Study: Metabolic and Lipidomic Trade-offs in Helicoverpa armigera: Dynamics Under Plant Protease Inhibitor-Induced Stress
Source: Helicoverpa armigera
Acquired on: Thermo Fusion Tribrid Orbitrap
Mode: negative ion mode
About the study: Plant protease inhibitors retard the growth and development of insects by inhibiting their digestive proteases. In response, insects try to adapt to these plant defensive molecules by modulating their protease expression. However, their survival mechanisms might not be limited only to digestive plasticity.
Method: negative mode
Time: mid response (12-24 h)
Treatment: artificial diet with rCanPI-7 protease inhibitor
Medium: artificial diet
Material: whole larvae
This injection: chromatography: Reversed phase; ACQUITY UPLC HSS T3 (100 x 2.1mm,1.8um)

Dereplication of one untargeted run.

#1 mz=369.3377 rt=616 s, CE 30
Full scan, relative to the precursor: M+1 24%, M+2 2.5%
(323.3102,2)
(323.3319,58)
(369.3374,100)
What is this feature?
Ion formula C23H45O3-; adduct and structure open. Class: Fatty Acyls. Confidence 0.98.
Peak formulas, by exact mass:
  369.3374: precursor
  323.3319: C22H43O- loss of CH2O2

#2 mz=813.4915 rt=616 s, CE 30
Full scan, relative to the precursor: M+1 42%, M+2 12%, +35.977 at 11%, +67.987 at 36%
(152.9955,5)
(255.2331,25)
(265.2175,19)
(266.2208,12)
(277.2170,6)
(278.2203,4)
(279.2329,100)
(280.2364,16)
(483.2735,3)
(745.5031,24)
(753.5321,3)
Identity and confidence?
Tentative composition C41H75NaO12P-.
Peak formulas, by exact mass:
  279.2329: C18H31O2-
  277.2170: C18H29O2-
  265.2175: C17H29O2-
  255.2331: C16H31O2-

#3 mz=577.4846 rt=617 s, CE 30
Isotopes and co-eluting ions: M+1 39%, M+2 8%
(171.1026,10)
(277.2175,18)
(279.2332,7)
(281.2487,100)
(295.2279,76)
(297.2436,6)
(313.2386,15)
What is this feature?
Ion formula C36H65O5-; adduct and structure open. Class: Fatty Acyls. Confidence 1.00.
Peak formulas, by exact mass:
  313.2386: C18H33O4-
  297.2436: C18H33O3-
  295.2279: C18H31O3-
  281.2487: C18H33O2-
  279.2332: C18H31O2-
  277.2175: C18H29O2-
  171.1026: C9H15O3-

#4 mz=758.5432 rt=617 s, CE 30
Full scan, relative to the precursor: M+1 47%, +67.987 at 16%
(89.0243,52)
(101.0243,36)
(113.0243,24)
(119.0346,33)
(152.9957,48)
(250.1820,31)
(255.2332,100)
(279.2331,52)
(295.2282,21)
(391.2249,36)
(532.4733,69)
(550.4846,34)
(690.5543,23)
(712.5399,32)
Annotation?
Ion formula C41H76NO11-; adduct and structure open. Confidence 0.92.
Peak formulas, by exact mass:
  712.5399: C40H74NO9- loss of CH2O2
  550.4846: C34H64NO4-
  532.4733: C34H62NO3-
  295.2282: C18H31O3-
  279.2331: C18H31O2-
  255.2332: C16H31O2-
  250.1820: C15H24NO2-
  119.0346: C4H7O4-
  113.0243: C5H5O3-
  101.0243: C4H5O3-
  89.0243: C3H5O3-

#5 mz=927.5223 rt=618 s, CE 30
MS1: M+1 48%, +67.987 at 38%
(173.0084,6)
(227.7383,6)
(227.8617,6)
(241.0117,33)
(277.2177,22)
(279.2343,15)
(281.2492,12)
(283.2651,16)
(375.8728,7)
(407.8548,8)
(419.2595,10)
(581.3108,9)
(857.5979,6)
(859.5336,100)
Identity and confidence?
[M-H+HCOONa]- of PI 36:3, C45H81O13P. Another ion of the same compound would help confirm this. Confidence 0.92.
Peak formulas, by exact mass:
  581.3108: C27H50O11P-
  419.2595: C28H35O3-
  283.2651: C18H35O2-
  281.2492: C18H33O2-
  279.2343: C18H31O2-
  277.2177: C18H29O2-
  173.0084: C6H5O6-

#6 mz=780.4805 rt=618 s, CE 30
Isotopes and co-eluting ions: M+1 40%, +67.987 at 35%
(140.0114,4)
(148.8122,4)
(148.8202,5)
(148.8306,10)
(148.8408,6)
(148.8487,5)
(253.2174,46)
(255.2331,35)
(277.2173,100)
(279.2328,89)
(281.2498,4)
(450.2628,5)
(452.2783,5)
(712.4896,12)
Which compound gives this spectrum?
[M-H+HCOONa]- of PE 34:3, C39H72NO8P. Another ion of the same compound would help confirm this. Confidence 0.93.
Peak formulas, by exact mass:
  279.2328: C18H31O2-
  277.2173: C18H29O2-
  255.2331: C16H31O2-
  253.2174: C16H29O2-

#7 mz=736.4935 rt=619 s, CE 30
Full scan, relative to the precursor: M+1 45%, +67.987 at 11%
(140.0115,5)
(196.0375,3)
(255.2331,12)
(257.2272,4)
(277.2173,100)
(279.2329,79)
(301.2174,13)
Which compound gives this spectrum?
Head-group and chain ions give phosphatidylethanolamine: PE 18:2_18:3, C41H72NO8P, [M-H]-.
Peak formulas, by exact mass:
  301.2174: C20H29O2-
  279.2329: C18H31O2-
  277.2173: C18H29O2-
  257.2272: C19H29-
  255.2331: C16H31O2-
  140.0115: C2H7NO4P-

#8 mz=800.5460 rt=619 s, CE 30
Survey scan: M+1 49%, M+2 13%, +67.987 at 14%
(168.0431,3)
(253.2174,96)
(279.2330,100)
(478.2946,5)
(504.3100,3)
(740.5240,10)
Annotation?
PC 16:1_18:2, C42H78NO8P, [M+HCOO]-; phosphatidylcholine by its class-specific fragments. Double-bond positions are not determined.
Peak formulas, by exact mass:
  740.5240: C41H75NO8P- loss of C2H4O2
  478.2946: C23H45NO7P-
  279.2330: C18H31O2-
  253.2174: C16H29O2-

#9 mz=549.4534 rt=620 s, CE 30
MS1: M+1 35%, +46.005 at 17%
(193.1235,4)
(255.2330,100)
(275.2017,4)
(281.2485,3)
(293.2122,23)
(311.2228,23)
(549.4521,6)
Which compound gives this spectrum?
Ion formula C34H61O5-; adduct and structure open. Class: Fatty Acyls. Confidence 1.00.
Peak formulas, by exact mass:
  549.4521: precursor
  311.2228: C18H31O4-
  293.2122: C18H29O3-
  275.2017: C18H27O2-
  255.2330: C16H31O2-

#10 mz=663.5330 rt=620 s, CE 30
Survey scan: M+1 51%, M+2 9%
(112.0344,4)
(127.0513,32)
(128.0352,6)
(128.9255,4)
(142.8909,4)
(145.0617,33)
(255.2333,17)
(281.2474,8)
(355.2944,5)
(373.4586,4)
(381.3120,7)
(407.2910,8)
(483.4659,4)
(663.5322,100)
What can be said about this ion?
Ion formula C39H71N2O6-; adduct and structure open. Confidence 0.96.
Peak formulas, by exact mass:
  663.5322: precursor
  407.2910: C23H39N2O4-
  381.3120: C22H41N2O3-
  281.2474: C18H33O2-
  255.2333: C16H31O2-
  145.0617: C5H9N2O3-
  128.0352: C5H6NO3-
  127.0513: C5H7N2O2-

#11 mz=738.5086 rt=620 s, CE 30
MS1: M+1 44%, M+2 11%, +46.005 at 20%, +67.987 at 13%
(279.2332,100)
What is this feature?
Ion C41H73NO8P-, likely [M-H]- of C41H74NO8P; structure open. Confidence 0.98.
Peak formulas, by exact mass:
  279.2332: C18H31O2-

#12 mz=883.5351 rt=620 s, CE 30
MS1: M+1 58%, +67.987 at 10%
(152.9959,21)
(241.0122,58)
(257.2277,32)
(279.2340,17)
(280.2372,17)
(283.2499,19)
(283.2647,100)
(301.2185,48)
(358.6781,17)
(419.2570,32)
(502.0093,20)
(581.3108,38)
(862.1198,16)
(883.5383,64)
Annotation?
Lipid: PI 18:0_20:5 (C47H81O13P, [M-H]-).
Peak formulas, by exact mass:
  883.5383: precursor
  581.3108: C27H50O11P-
  419.2570: C21H40O6P-
  301.2185: C20H29O2-
  283.2647: C18H35O2-
  279.2340: C18H31O2-
  257.2277: C19H29-
  241.0122: C6H10O8P-
  152.9959: C3H6O5P-

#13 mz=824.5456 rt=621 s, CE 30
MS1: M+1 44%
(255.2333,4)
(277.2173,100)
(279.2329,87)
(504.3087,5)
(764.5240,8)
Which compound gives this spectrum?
Fragments are those of a phosphatidylcholine. Mass fits PC 18:2_18:3, C44H78NO8P, as [M+HCOO]-.
Peak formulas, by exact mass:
  764.5240: C43H75NO8P- loss of C2H4O2
  504.3087: C25H47NO7P-
  279.2329: C18H31O2-
  277.2173: C18H29O2-

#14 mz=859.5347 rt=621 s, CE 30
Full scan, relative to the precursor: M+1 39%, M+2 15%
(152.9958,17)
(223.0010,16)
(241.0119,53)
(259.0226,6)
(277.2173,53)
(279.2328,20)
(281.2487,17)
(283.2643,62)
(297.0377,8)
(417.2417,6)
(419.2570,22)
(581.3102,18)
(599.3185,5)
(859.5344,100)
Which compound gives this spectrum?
Lipid: PI 18:0_18:3 (C45H81O13P, [M-H]-). Double-bond positions are not determined.
Peak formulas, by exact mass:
  859.5344: precursor
  599.3185: C27H52O12P-
  581.3102: C27H50O11P-
  419.2570: C21H40O6P-
  297.0377: C9H14O9P-
  283.2643: C18H35O2-
  281.2487: C18H33O2-
  279.2328: C18H31O2-
  277.2173: C18H29O2-
  259.0226: C6H12O9P-
  241.0119: C6H10O8P-
  223.0010: C6H8O7P-
  152.9958: C3H6O5P-

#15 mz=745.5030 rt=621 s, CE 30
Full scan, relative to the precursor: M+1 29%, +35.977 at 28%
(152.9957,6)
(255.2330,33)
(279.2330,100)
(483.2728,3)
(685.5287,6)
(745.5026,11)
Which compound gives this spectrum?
Level 3: PG 16:0_18:2 | C40H75O10P | [M-H]-.
Peak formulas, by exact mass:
  745.5026: precursor
  279.2330: C18H31O2-
  255.2330: C16H31O2-
  152.9957: C3H6O5P-

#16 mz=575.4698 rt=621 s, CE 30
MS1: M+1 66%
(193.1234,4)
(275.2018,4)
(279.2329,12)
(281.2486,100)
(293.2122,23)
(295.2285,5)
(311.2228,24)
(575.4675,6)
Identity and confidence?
Tentative composition C36H63O5-. Class: Fatty Acyls. Confidence 0.84.
Peak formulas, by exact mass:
  575.4675: precursor
  311.2228: C18H31O4-
  295.2285: C18H31O3-
  293.2122: C18H29O3-
  281.2486: C18H33O2-
  279.2329: C18H31O2-

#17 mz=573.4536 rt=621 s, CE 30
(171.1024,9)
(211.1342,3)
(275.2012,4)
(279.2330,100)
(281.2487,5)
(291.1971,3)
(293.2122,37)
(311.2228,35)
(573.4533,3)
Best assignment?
Ion formula C36H61O5-; adduct and structure open. Class: Fatty Acyls. Confidence 1.00.
Peak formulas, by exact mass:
  573.4533: precursor
  311.2228: C18H31O4-
  293.2122: C18H29O3-
  281.2487: C18H33O2-
  279.2330: C18H31O2-
  275.2012: C18H27O2-
  171.1024: C9H15O3-

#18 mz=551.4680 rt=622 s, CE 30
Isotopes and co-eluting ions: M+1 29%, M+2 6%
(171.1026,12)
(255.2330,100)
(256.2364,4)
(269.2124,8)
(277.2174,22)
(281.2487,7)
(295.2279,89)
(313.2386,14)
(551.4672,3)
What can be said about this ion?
Ion formula C34H63O5-; adduct and structure open. Confidence 1.00.
Peak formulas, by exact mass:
  551.4672: precursor
  313.2386: C18H33O4-
  295.2279: C18H31O3-
  281.2487: C18H33O2-
  277.2174: C18H29O2-
  269.2124: C16H29O3-
  255.2330: C16H31O2-
  171.1026: C9H15O3-

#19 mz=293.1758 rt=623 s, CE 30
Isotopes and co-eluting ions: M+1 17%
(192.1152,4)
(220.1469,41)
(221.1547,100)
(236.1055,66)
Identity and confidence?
Level 4: C17H25O4-.
Peak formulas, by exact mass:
  236.1055: C13H16O4-•
  221.1547: C14H21O2- loss of C3H4O2
  220.1469: C14H20O2-•

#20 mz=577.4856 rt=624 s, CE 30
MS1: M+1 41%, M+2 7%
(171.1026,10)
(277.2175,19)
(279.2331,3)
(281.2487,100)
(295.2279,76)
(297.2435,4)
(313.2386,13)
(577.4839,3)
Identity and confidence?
Ion formula C36H65O5-; adduct and structure open. Class: Fatty Acyls. Confidence 1.00.
Peak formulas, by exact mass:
  577.4839: precursor
  313.2386: C18H33O4-
  295.2279: C18H31O3-
  281.2487: C18H33O2-
  277.2175: C18H29O2-
  171.1026: C9H15O3-

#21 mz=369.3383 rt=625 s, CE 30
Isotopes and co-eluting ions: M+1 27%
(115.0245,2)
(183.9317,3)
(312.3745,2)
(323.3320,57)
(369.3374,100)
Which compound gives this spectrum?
Ion formula C23H45O3-; adduct and structure open. Class: Fatty Acyls. Confidence 0.99.
Peak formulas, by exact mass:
  369.3374: precursor
  323.3320: C22H43O- loss of CH2O2

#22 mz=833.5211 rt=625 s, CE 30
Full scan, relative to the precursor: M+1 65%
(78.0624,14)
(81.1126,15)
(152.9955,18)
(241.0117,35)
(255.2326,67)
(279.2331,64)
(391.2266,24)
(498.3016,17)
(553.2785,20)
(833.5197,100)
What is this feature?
Fragments are those of a phosphatidylinositol. Mass fits PI 16:0_18:2, C43H79O13P, as [M-H]-.
Peak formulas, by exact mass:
  833.5197: precursor
  553.2785: C25H46O11P-
  279.2331: C18H31O2-
  255.2326: C16H31O2-
  241.0117: C6H10O8P-
  152.9955: C3H6O5P-

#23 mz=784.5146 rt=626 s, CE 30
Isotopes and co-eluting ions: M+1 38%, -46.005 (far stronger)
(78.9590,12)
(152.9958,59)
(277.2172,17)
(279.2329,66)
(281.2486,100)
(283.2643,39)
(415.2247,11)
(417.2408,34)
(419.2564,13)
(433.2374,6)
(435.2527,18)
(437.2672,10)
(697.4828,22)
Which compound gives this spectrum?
Level 3: PS 18:1_18:2 | C42H76NO10P | [M-H]-.
Peak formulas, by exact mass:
  697.4828: C39H70O8P- loss of C3H5NO2
  437.2672: C21H42O7P-
  435.2527: C21H40O7P-
  433.2374: C21H38O7P-
  419.2564: C21H40O6P-
  417.2408: C21H38O6P-
  415.2247: C21H36O6P-
  283.2643: C18H35O2-
  281.2486: C18H33O2-
  279.2329: C18H31O2-
  277.2172: C18H29O2-
  152.9958: C3H6O5P-
  78.9590: O3P-

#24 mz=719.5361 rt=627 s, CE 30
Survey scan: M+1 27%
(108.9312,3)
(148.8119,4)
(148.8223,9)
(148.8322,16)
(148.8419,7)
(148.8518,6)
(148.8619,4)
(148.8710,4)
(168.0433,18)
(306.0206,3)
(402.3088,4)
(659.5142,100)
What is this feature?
Fragments are those of a sphingomyelin. Mass fits SM 32:1;O2, C37H75N2O6P, as [M+HCOO]-. Sum composition; the individual chains are not resolved.
Peak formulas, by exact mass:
  659.5142: C36H72N2O6P- loss of C2H4O2
  168.0433: C4H11NO4P-

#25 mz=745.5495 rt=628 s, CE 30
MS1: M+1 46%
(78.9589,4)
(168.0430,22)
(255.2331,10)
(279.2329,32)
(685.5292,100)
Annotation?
Fragments are those of a sphingomyelin. Mass fits SM 34:2;O2, C39H77N2O6P, as [M+HCOO]-.
Peak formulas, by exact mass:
  685.5292: C38H74N2O6P- loss of C2H4O2
  279.2329: C18H31O2-
  255.2331: C16H31O2-
  168.0430: C4H11NO4P-

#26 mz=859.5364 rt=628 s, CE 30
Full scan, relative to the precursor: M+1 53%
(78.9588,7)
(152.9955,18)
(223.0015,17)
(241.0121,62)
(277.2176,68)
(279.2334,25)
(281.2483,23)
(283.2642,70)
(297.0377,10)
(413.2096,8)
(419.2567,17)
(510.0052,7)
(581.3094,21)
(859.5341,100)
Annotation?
phosphatidylinositol; PI 36:3; C45H81O13P; [M-H]-.
Peak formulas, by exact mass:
  859.5341: precursor
  581.3094: C27H50O11P-
  419.2567: C21H40O6P-
  413.2096: C21H34O6P-
  297.0377: C9H14O9P-
  283.2642: C18H35O2-
  281.2483: C18H33O2-
  279.2334: C18H31O2-
  277.2176: C18H29O2-
  241.0121: C6H10O8P-
  223.0015: C6H8O7P-
  152.9955: C3H6O5P-
  78.9588: O3P-

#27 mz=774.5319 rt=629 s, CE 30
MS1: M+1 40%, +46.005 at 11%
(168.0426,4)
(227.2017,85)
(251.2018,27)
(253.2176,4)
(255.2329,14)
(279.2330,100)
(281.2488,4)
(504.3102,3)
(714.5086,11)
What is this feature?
PC 14:0_18:2, C40H76NO8P, [M+HCOO]-; phosphatidylcholine by its class-specific fragments.
Peak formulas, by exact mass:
  714.5086: C39H73NO8P- loss of C2H4O2
  281.2488: C18H33O2-
  279.2330: C18H31O2-
  255.2329: C16H31O2-
  253.2176: C16H29O2-
  251.2018: C16H27O2-
  227.2017: C14H27O2-
  168.0426: C4H11NO4P-

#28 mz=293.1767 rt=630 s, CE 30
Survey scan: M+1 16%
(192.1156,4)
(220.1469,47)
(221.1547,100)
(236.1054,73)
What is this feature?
The ion is best explained as C17H25O4-.
Peak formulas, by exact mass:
  236.1054: C13H16O4-•
  221.1547: C14H21O2- loss of C3H4O2
  220.1469: C14H20O2-•

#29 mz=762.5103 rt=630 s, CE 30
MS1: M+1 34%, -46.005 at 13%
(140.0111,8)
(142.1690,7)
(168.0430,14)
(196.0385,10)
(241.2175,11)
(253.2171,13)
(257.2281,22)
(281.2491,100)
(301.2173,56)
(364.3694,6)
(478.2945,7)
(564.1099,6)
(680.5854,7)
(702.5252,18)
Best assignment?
Head-group and chain ions give phosphatidylethanolamine: PE 18:1_20:5, C43H74NO8P, [M-H]-.
Peak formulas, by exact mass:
  478.2945: C23H45NO7P-
  301.2173: C20H29O2-
  281.2491: C18H33O2-
  257.2281: C19H29-
  253.2171: C16H29O2-
  241.2175: C15H29O2-
  196.0385: C5H11NO5P-
  168.0430: C4H11NO4P-
  140.0111: C2H7NO4P-

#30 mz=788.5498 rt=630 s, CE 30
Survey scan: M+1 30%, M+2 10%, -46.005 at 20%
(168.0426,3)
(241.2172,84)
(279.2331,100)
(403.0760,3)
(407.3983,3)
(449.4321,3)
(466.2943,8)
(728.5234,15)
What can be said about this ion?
phosphatidylcholine; PC 15:0_18:2; C41H78NO8P; [M+HCOO]-.
Peak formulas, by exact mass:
  728.5234: C40H75NO8P- loss of C2H4O2
  466.2943: C22H45NO7P-
  279.2331: C18H31O2-
  241.2172: C15H29O2-
